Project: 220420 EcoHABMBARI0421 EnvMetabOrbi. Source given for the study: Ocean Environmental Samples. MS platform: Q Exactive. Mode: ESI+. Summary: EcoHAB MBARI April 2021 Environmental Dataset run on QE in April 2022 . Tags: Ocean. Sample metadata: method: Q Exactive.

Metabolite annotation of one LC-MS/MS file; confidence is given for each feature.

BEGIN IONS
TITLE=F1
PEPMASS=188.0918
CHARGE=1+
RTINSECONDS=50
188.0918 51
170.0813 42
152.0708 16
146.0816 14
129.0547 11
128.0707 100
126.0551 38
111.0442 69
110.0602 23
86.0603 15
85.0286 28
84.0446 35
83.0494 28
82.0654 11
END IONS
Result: Composition C8H14NO4+; not identified further. Likely class: Organooxygen compounds. (p = 1.00).
Peak formulas, by exact mass: 82.0654: C5H8N+ (C3H6O4 lost); 83.0494: C5H7O+ (C3H7NO3 lost); 84.0446: C4H6NO+ (C4H8O3 lost); 85.0286: C4H5O2+ (C4H9NO2 lost); 86.0603: C4H8NO+ (C4H6O3 lost); 110.0602: C6H8NO+ (C2H6O3 lost); 111.0442: C6H7O2+ (C2H7NO2 lost); 126.0551: C6H8NO2+ (C2H6O2 lost); 128.0707: C6H10NO2+ (C2H4O2 lost); 129.0547: C6H9O3+ (C2H5NO lost); 146.0816: C6H12NO3+ (C2H2O lost); 152.0708: C8H10NO2+ (2 H2O lost); 170.0813: C8H12NO3+ (H2O lost); 188.0918: C8H14NO4+ (precursor)

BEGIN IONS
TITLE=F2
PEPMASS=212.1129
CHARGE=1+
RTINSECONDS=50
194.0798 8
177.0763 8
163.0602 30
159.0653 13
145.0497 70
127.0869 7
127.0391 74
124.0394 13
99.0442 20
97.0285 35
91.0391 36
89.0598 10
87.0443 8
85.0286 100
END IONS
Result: C7H18NO6+; most likely C7H14O6 as [M+NH4]+. No structure assigned. Likely class: Organooxygen compounds. (p = 0.96).
Peak formulas, by exact mass: 85.0286: C4H5O2+ (C3H13NO4 lost); 87.0443: C4H7O2+ (C3H11NO4 lost); 89.0598: C4H9O2+ (C3H9NO4 lost); 91.0391: C3H7O3+ (C4H11NO3 lost); 97.0285: C5H5O2+ (C2H13NO4 lost); 99.0442: C5H7O2+ (C2H11NO4 lost); 127.0391: C6H7O3+ (CH11NO3 lost); 145.0497: C6H9O4+ (CH9NO2 lost); 159.0653: C7H11O4+ (2 H2O + NH3 lost); 163.0602: C6H11O5+ (CH7NO lost); 177.0763: C7H13O5+ (H2O + NH3 lost)
Chance of each structure for C7H14O6 [M+NH4]+: Methyl beta-galactoside, COC1OC(CO)C(O)C(O)C1O 0.49; 1-(5-hydroxy-4-methoxy-1,3-dioxan-2-yl)ethane-1,2-diol, COC1OC(C(O)CO)OCC1O 0.11; something else 0.40

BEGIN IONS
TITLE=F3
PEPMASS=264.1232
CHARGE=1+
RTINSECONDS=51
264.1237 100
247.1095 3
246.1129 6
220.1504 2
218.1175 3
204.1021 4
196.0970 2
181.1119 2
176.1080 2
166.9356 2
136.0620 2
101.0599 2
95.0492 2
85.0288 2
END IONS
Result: Composition C14H18NO4+; not identified further. (p = 0.94).
Peak formulas, by exact mass: 85.0288: C4H5O2+ (C10H13NO2 lost); 95.0492: C6H7O+ (C8H11NO3 lost); 101.0599: C5H9O2+ (C9H9NO2 lost); 176.1080: C11H14NO+ (C3H4O3 lost); 196.0970: C10H14NO3+ (C4H4O lost); 204.1021: C12H14NO2+ (C2H4O2 lost); 218.1175: C13H16NO2+ (CH2O2 lost); 246.1129: C14H16NO3+ (H2O lost); 264.1237: C14H18NO4+ (precursor)

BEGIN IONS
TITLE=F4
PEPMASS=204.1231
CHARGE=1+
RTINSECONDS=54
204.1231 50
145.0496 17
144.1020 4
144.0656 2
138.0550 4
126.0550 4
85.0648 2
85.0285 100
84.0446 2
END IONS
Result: Composition C9H18NO4+; not identified further. (p = 1.00).
Peak formulas, by exact mass: 85.0285: C4H5O2+ (C5H13NO2 lost); 144.1020: C7H14NO2+ (C2H4O2 lost); 145.0496: C6H9O4+ (C3H9N lost); 204.1231: C9H18NO4+ (precursor)

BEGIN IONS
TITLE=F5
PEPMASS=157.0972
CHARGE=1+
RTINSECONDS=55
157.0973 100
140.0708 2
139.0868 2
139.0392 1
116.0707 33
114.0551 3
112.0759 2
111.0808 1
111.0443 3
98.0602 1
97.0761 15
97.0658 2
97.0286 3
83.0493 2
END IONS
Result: Composition C7H13N2O2+; not identified further. (p = 1.00).
Peak formulas, by exact mass: 83.0493: C5H7O+ (C2H6N2O lost); 97.0286: C5H5O2+ (C2H8N2 lost); 97.0658: C6H9O+ (CH4N2O lost); 97.0761: C5H9N2+ (C2H4O2 lost); 98.0602: C5H8NO+ (C2H5NO lost); 111.0443: C6H7O2+ (CH6N2 lost); 112.0759: C6H10NO+ (CH3NO lost); 114.0551: C5H8NO2+ (C2H5N lost); 116.0707: C5H10NO2+ (C2H3N lost); 139.0868: C7H11N2O+ (H2O lost); 140.0708: C7H10NO2+ (NH3 lost); 157.0973: C7H13N2O2+ (precursor)

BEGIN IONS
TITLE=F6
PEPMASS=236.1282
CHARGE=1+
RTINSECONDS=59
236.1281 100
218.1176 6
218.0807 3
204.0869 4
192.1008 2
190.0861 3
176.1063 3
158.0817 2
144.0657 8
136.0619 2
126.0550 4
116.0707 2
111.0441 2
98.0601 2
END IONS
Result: Composition C13H18NO3+; not identified further. (p = 0.99).
Peak formulas, by exact mass: 98.0601: C5H8NO+ (C8H10O2 lost); 111.0441: C6H7O2+ (C7H11NO lost); 116.0707: C5H10NO2+ (C8H8O lost); 126.0550: C6H8NO2+ (C7H10O lost); 144.0657: C6H10NO3+ (C7H8 lost); 158.0817: C7H12NO3+ (C6H6 lost); 176.1063: C11H14NO+ (C2H4O2 lost); 190.0861: C11H12NO2+ (C2H6O lost); 218.1176: C13H16NO2+ (H2O lost); 236.1281: C13H18NO3+ (precursor)

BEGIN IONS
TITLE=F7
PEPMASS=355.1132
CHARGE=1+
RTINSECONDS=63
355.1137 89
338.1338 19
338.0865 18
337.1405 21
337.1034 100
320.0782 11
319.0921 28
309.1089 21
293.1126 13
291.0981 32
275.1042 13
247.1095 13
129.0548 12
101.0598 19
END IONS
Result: C15H19N2O8+; most likely C15H18N2O8 as [M+H]+. No structure assigned. (p = 0.85).
Peak formulas, by exact mass: 101.0598: C5H9O2+; 129.0548: C6H9O3+; 291.0981: C14H15N2O5+ (CH2O2 + H2O lost); 293.1126: C14H17N2O5+ (CH2O3 lost); 309.1089: C14H17N2O6+ (CH2O2 lost); 319.0921: C15H15N2O6+ (2 H2O lost); 337.1034: C15H17N2O7+ (H2O lost); 338.0865: C15H16NO8+ (NH3 lost); 355.1137: C15H19N2O8+ (precursor)

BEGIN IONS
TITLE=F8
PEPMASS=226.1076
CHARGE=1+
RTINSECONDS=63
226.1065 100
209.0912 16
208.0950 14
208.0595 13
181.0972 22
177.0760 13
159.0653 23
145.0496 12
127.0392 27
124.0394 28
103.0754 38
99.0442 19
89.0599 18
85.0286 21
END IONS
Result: Formula C11H15NO4 ([M+H]+), rings plus double bonds: 5. No structure assigned.
Peak formulas, by exact mass: 85.0286: C4H5O2+ (C7H11NO2 lost); 89.0599: C4H9O2+ (C7H7NO2 lost); 99.0442: C5H7O2+ (C6H9NO2 lost); 103.0754: C5H11O2+ (C6H5NO2 lost); 124.0394: C6H6NO2+ (C5H10O2 lost); 127.0392: C6H7O3+ (C5H9NO lost); 145.0496: C6H9O4+ (C5H7N lost); 159.0653: C7H11O4+ (C4H5N lost); 226.1065: C11H16NO4+ (precursor)

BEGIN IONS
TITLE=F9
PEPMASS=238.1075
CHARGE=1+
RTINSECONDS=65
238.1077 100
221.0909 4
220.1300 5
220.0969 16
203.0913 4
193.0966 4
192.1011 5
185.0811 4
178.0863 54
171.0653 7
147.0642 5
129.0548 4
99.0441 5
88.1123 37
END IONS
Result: Composition C12H16NO4+; not identified further. (p = 0.99).
Peak formulas, by exact mass: 99.0441: C5H7O2+ (C7H9NO2 lost); 129.0548: C6H9O3+ (C6H7NO lost); 171.0653: C8H11O4+ (C4H5N lost); 178.0863: C10H12NO2+ (C2H4O2 lost); 185.0811: C9H13O4+ (C3H3N lost); 220.0969: C12H14NO3+ (H2O lost); 238.1077: C12H16NO4+ (precursor)

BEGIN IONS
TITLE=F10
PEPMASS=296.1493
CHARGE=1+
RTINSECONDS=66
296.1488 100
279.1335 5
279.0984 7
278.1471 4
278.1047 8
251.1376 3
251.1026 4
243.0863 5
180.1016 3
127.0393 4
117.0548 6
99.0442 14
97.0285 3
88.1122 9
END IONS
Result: Composition C15H22NO5+; not identified further. This ion alone may not settle the call. (p = 0.96).
Peak formulas, by exact mass: 88.1122: C5H14N+; 97.0285: C5H5O2+ (C10H17NO3 lost); 99.0442: C5H7O2+ (C10H15NO3 lost); 117.0548: C5H9O3+ (C10H13NO2 lost); 127.0393: C6H7O3+ (C9H15NO2 lost); 180.1016: C10H14NO2+ (C5H8O3 lost); 296.1488: C15H22NO5+ (precursor)

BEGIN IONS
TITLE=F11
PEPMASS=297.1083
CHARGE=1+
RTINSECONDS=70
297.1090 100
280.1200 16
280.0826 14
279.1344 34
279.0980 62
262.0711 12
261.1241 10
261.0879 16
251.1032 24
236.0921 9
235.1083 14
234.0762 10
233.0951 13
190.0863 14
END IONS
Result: Composition C13H17N2O6+; not identified further. (p = 1.00).
Peak formulas, by exact mass: 190.0863: C11H12NO2+ (C2H5NO4 lost); 234.0762: C12H12NO4+ (CH5NO2 lost); 235.1083: C12H15N2O3+ (CH2O3 lost); 236.0921: C12H14NO4+ (CH3NO2 lost); 251.1032: C12H15N2O4+ (CH2O2 lost); 261.0879: C13H13N2O4+ (2 H2O lost); 262.0711: C13H12NO5+ (H2O + NH3 lost); 279.0980: C13H15N2O5+ (H2O lost); 280.0826: C13H14NO6+ (NH3 lost); 297.1090: C13H17N2O6+ (precursor)

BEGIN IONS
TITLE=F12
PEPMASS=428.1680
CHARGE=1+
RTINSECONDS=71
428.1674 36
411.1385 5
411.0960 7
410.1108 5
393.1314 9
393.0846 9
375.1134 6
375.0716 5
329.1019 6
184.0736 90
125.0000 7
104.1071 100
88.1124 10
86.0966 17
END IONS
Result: Composition C16H31NO10P+; not identified further. Likely class: Glycerophospholipids. (p = 0.96).
Peak formulas, by exact mass: 86.0966: C5H12N+; 88.1124: C5H14N+; 104.1071: C5H14NO+; 125.0000: C2H6O4P+; 184.0736: C5H15NO4P+; 393.1314: C16H26O9P+ (H2O + NH3 lost); 428.1674: C16H31NO10P+ (precursor)
Chance of each structure for C16H30NO10P [M+H]+: CC(=O)OC(COC(=O)CCCCC(=O)O)COP(=O)([O-])OCC[N+](C)(C)C (in silico) 0.05; CC(=O)OCC(COP(=O)([O-])OCC[N+](C)(C)C)OC(=O)CCCCC(=O)O (in silico) 0.04; C[N+](C)(C)CCOP(=O)([O-])OCC(OC(=O)CCCCCCC(=O)O)C(=O)O (in silico) 0.03; something else 0.88

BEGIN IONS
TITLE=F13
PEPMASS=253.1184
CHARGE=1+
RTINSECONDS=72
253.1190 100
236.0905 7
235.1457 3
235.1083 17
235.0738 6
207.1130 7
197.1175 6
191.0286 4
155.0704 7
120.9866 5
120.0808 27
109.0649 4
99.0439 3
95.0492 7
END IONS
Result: C12H17N2O4+; most likely C12H16N2O4 as [M+H]+. No structure assigned. (p = 0.83).
Peak formulas, by exact mass: 95.0492: C6H7O+ (C6H10N2O3 lost); 99.0439: C5H7O2+ (C7H10N2O2 lost); 109.0649: C7H9O+ (C5H8N2O3 lost); 120.0808: C8H10N+ (C4H7NO4 lost); 155.0704: C8H11O3+ (C4H6N2O lost); 197.1175: C11H17O3+ (CN2O lost); 207.1130: C11H15N2O2+ (CH2O2 lost); 235.1083: C12H15N2O3+ (H2O lost); 253.1190: C12H17N2O4+ (precursor)

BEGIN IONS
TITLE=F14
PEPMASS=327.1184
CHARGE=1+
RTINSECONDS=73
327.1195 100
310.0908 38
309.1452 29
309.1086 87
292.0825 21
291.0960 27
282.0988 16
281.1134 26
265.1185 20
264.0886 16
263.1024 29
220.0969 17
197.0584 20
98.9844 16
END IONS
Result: Composition C14H19N2O7+; not identified further. (p = 0.92).
Peak formulas, by exact mass: 220.0969: C12H14NO3+ (C2H5NO4 lost); 263.1024: C13H15N2O4+ (CH2O2 + H2O lost); 265.1185: C13H17N2O4+ (CH2O3 lost); 281.1134: C13H17N2O5+ (CH2O2 lost); 292.0825: C14H14NO6+ (H2O + NH3 lost); 309.1086: C14H17N2O6+ (H2O lost); 327.1195: C14H19N2O7+ (precursor)

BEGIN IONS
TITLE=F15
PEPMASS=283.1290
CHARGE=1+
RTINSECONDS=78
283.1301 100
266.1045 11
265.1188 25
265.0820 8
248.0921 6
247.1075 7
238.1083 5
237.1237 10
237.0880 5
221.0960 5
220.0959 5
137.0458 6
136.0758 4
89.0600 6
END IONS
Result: Composition C13H19N2O5+; not identified further. (p = 1.00).
Peak formulas, by exact mass: 89.0600: C4H9O2+ (C9H10N2O3 lost); 136.0758: C8H10NO+ (C5H9NO4 lost); 237.0880: C11H13N2O4+ (C2H6O lost); 237.1237: C12H17N2O3+ (CH2O2 lost); 238.1083: C12H16NO4+ (CH3NO lost); 247.1075: C13H15N2O3+ (2 H2O lost); 248.0921: C13H14NO4+ (H2O + NH3 lost); 265.1188: C13H17N2O4+ (H2O lost); 283.1301: C13H19N2O5+ (precursor)

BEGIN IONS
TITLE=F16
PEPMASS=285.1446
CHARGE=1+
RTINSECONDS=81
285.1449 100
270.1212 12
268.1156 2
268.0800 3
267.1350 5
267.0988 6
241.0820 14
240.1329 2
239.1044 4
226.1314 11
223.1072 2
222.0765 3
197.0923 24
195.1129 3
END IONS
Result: Composition C13H21N2O5+; not identified further. Likely class: Carboxylic acids and derivatives. (p = 0.99).
Peak formulas, by exact mass: 195.1129: C10H15N2O2+ (C3H6O3 lost); 197.0923: C9H13N2O3+ (C4H8O2 lost); 222.0765: C11H12NO4+ (C2H9NO lost); 223.1072: C11H15N2O3+ (C2H6O2 lost); 226.1314: C11H18N2O3+•; 241.0820: C10H13N2O5+ (C3H8 lost); 267.1350: C13H19N2O4+ (H2O lost); 270.1212: C12H18N2O5+•; 285.1449: C13H21N2O5+ (precursor)

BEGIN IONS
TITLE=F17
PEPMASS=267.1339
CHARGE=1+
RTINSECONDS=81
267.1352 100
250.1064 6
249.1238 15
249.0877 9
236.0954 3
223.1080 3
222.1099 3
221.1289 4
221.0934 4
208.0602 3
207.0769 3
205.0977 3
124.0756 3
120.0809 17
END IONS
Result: Composition C13H19N2O4+; not identified further. (p = 0.97).
Peak formulas, by exact mass: 120.0809: C8H10N+ (C5H9NO4 lost); 124.0756: C7H10NO+ (C6H9NO3 lost); 205.0977: C11H13N2O2+ (C2H6O2 lost); 207.0769: C10H11N2O3+ (C3H8O lost); 208.0602: C10H10NO4+ (C3H9N lost); 221.1289: C12H17N2O2+ (CH2O2 lost); 223.1080: C11H15N2O3+ (C2H4O lost); 249.1238: C13H17N2O3+ (H2O lost); 267.1352: C13H19N2O4+ (precursor)

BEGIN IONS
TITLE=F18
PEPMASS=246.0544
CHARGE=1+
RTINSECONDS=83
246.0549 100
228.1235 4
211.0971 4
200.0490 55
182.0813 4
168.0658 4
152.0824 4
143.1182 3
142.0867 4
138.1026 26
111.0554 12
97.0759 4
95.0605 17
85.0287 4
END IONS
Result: Tentative composition C8H12N3O4S+. (p = 0.89).
Peak formulas, by exact mass: 85.0287: C4H5O2+ (C4H7N3O2S lost); 95.0605: C5H7N2+ (C3H5NO4S lost); 97.0759: C5H9N2+ (C3H3NO4S lost); 111.0554: C5H7N2O+ (C3H5NO3S lost); 138.1026: C7H12N3+ (CO4S lost); 142.0867: C7H12NO2+ (CN2O2S lost); 152.0824: C7H10N3O+ (CH2O3S lost); 168.0658: C8H10NO3+ (H2N2OS lost); 200.0490: C7H10N3O2S+ (CH2O2 lost); 246.0549: C8H12N3O4S+ (precursor)

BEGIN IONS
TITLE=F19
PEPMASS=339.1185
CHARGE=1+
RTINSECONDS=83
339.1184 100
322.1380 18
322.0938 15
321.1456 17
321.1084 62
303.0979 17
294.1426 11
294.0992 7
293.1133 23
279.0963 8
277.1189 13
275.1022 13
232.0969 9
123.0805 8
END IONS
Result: C15H19N2O7+; most likely C15H18N2O7 as [M+H]+. No structure assigned. (p = 0.86).
Peak formulas, by exact mass: 123.0805: C8H11O+; 232.0969: C13H14NO3+ (C2H5NO4 lost); 275.1022: C14H15N2O4+ (CH2O2 + H2O lost); 277.1189: C14H17N2O4+ (CH2O3 lost); 293.1133: C14H17N2O5+ (CH2O2 lost); 303.0979: C15H15N2O5+ (2 H2O lost); 321.1084: C15H17N2O6+ (H2O lost); 339.1184: C15H19N2O7+ (precursor)

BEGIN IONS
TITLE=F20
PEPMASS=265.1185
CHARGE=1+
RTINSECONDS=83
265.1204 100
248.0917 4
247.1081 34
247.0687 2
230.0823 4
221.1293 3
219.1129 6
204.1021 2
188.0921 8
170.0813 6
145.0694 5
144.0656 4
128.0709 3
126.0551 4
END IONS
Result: No confident match or formula.
